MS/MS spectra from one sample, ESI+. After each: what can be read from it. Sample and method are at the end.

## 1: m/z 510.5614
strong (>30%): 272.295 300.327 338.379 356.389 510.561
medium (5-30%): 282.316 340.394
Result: C34H72NO+; most likely C34H72NO as [M]+. No structure assigned. Estimated probability 0.77. Retention 71.6 min.
Structure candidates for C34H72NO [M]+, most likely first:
  CCCCCCCCCCCCCCCCC[N+](CCO)(CCCC)CCCCCCCCCCC (in silico), p=14%
  not listed, p=86%

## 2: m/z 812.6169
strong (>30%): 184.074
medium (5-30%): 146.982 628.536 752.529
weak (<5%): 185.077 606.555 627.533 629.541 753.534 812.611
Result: C46H87NO8P+; most likely C46H86NO8P as [M+H]+. No structure assigned. Class: Glycerophospholipids. Estimated probability 0.99. Retention 62.6 min.

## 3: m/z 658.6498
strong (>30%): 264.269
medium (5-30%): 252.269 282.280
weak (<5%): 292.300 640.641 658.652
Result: ceramide; Cer 18:1;O2/26:1; C44H85NO3; [M+H-H2O]+. Double-bond positions are not determined. Retention 65.7 min.

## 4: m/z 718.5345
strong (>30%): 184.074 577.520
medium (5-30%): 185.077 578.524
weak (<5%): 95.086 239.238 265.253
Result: Ion formula C39H77NO8P+; adduct and structure open. Class: Glycerophospholipids. Estimated probability 1.00. Retention 56.3 min.

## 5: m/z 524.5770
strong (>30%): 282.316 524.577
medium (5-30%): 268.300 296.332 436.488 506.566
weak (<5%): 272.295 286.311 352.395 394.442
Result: C35H74NO+; most likely C35H74NO as [M]+. No structure assigned. Estimated probability 0.76. Retention 72.0 min.

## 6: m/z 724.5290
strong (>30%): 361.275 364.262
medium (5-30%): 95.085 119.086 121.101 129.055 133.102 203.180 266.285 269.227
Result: Ion formula C41H75NO7P+; adduct and structure open. Class: Glycerophospholipids. Estimated probability 1.00. Retention 55.5 min.

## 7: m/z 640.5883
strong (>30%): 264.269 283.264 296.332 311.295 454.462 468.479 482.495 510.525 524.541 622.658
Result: Ion formula C39H78NO5+; adduct and structure open. Estimated probability 0.97. Retention 63.5 min.

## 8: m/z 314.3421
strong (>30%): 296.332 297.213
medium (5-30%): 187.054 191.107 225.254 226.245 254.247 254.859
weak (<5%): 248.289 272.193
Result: Ion formula C20H44NO+; adduct and structure open. Estimated probability 0.91. Retention 45.0 min.

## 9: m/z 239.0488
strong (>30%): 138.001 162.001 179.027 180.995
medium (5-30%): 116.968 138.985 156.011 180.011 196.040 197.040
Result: Level 4: C10H10N2O3S | [M+H]+. Retention 86.9 min.

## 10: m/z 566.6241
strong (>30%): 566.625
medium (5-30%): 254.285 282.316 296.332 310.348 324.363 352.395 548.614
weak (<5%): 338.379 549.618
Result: C38H80NO+; most likely C38H79NO as [M+H]+. No structure assigned. Estimated probability 0.95. Retention 70.5 min.

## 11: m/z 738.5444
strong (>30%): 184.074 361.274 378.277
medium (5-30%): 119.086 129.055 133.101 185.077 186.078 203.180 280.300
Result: Ion formula C42H77NO7P+; adduct and structure open. Class: Glycerophospholipids. Estimated probability 1.00. Retention 57.2 min.

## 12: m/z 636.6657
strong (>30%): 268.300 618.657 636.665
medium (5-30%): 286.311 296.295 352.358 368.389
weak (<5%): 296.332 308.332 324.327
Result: Level 3: related to Cer 42:0;O2, with -O (-15.9949 Da). 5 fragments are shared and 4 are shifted. So [M+H]+ of C42H85NO2. The link is tentative. Retention 67.1 min.

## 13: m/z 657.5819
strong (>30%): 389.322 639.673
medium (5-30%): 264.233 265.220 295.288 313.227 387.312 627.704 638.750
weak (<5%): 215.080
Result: Not annotated. Retention 64.1 min.

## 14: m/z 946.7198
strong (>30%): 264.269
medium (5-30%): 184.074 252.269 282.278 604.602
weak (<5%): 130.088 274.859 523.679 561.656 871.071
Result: C52H100NO13+; most likely C52H99NO13 as [M+H]+. No structure assigned. Class: Sphingolipids. Estimated probability 0.99. Retention 59.9 min.

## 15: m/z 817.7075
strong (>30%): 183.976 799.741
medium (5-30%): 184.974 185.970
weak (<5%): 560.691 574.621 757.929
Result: Unassigned. Retention 71.0 min.

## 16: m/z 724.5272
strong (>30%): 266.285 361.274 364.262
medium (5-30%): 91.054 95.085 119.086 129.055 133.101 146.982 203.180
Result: Ion formula C41H75NO7P+; adduct and structure open. Class: Glycerophospholipids. Estimated probability 1.00. Retention 56.7 min.

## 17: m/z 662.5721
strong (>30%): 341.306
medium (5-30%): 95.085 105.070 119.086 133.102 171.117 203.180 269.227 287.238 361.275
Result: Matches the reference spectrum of DG 18:0_20:4: C41H72O5, ion [M+NH4]+. Double-bond positions are not determined. Retention 61.6 min.

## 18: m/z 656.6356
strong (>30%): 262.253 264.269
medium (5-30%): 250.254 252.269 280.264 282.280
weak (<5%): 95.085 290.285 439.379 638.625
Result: Level 3: Cer 44:3;O2 | C44H83NO3 | [M+H-H2O]+. Only the total of carbons and double bonds is known. Retention 64.2 min.

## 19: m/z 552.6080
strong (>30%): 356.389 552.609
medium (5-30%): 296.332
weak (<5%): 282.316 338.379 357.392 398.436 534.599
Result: Ion formula C37H78NO+; adduct and structure open. Estimated probability 1.00. Retention 73.2 min.

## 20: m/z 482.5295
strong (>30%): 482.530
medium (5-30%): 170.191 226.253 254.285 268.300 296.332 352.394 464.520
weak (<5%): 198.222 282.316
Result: C32H68NO+; most likely C32H67NO as [M+H]+. No structure assigned. Class: Organonitrogen compounds. Estimated probability 0.95. Retention 64.1 min.
Structure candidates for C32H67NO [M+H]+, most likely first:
  CCCCCCCCCCCCCCCCCC[NH+]([O-])CCCCCCCCCCCCCC (in silico), p=7%
  N,N-dihexadecylhydroxylamine, CCCCCCCCCCCCCCCCN(O)CCCCCCCCCCCCCCCC, p=6%
  not listed, p=87%

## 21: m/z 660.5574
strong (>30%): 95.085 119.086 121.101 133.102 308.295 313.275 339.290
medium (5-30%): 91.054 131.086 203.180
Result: Ion formula C41H74NO5+; adduct and structure open. Class: Glycerolipids. Estimated probability 1.00. Retention 59.1 min.

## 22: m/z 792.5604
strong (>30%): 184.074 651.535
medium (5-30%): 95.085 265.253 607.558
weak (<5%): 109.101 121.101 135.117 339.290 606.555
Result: Unassigned. Retention 54.5 min.

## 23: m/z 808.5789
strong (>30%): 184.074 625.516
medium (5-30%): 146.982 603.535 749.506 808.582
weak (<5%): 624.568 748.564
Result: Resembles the [M+Na]+ spectrum of PC 36:1 (m/z 810.5983); the precursor differs by -H2. (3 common, 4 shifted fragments) That gives C44H84NO8P ([M+Na]+). Treat the relationship as a lead only. Retention 60.1 min.

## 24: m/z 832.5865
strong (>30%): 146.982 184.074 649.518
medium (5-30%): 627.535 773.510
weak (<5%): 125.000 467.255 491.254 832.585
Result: Ion formula C46H84NNaO8P+; adduct and structure open. Class: Glycerophospholipids. Estimated probability 0.97. Retention 56.4 min.

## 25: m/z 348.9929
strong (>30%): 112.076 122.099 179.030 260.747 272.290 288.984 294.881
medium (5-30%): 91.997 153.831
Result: No annotation. Retention 86.8 min.

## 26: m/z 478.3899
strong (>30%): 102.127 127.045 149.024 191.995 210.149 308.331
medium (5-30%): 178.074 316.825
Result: Ion formula C29H52NO4+; adduct and structure open. Class: Benzene and substituted derivatives. Estimated probability 0.97. Retention 44.3 min.

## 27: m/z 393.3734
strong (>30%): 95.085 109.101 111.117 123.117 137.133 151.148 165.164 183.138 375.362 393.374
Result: Ion formula probably C26H49O2+. Estimated probability 0.82. Retention 44.8 min.

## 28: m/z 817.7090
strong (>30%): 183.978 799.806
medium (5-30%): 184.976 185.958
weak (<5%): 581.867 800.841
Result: Unassigned. Retention 72.1 min.

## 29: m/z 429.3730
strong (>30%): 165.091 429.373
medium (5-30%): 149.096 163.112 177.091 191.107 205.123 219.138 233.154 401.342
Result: Ion formula C29H49O2+; adduct and structure open. Class: Prenol lipids. Estimated probability 0.98. Retention 46.1 min.

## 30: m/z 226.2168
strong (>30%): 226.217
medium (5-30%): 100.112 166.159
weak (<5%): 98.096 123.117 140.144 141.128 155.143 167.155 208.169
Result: Ion formula C14H28NO+; adduct and structure open. Estimated probability 1.00. Retention 75.9 min.

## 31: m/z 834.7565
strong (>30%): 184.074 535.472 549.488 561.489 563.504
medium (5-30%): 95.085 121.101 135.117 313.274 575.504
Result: Lipid: TG 49:2 (C52H96O6, [M+NH4]+). Only the total of carbons and double bonds is known. Retention 70.4 min.

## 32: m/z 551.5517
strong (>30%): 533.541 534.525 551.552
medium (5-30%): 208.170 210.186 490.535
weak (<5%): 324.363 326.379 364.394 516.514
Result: Ion formula C35H71N2O2+; adduct and structure open. Estimated probability 1.00. Retention 50.3 min.

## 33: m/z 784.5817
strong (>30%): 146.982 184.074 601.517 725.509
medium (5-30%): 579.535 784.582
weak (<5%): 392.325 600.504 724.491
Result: Ion formula probably C42H84NNaO8P+. Estimated probability 0.63. Retention 62.7 min.

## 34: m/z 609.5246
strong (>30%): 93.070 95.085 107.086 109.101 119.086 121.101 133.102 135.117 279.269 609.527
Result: Level 4: C41H68O3 | [M+H]+. Retention 56.1 min.

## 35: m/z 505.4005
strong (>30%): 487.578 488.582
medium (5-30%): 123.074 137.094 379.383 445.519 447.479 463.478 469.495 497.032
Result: No annotation. Retention 54.4 min.

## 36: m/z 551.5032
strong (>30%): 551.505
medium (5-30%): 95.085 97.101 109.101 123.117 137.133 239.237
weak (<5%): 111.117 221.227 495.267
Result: Ion formula C35H67O4+; adduct and structure open. Class: Glycerolipids. Estimated probability 1.00. Retention 60.9 min.

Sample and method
Organism: Homo sapiens
Acquired on: LTQ Orbitrap Velos
Study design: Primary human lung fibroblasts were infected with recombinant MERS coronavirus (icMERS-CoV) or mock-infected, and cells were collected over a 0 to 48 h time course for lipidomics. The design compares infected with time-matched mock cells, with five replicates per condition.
This injection: time: 12 h; material: primary lung fibroblasts; method: lipidomics LC-MS/MS, positive mode, HSS T3, LTQ Orbitrap Velos; treatment: mock infection (no virus)
Study: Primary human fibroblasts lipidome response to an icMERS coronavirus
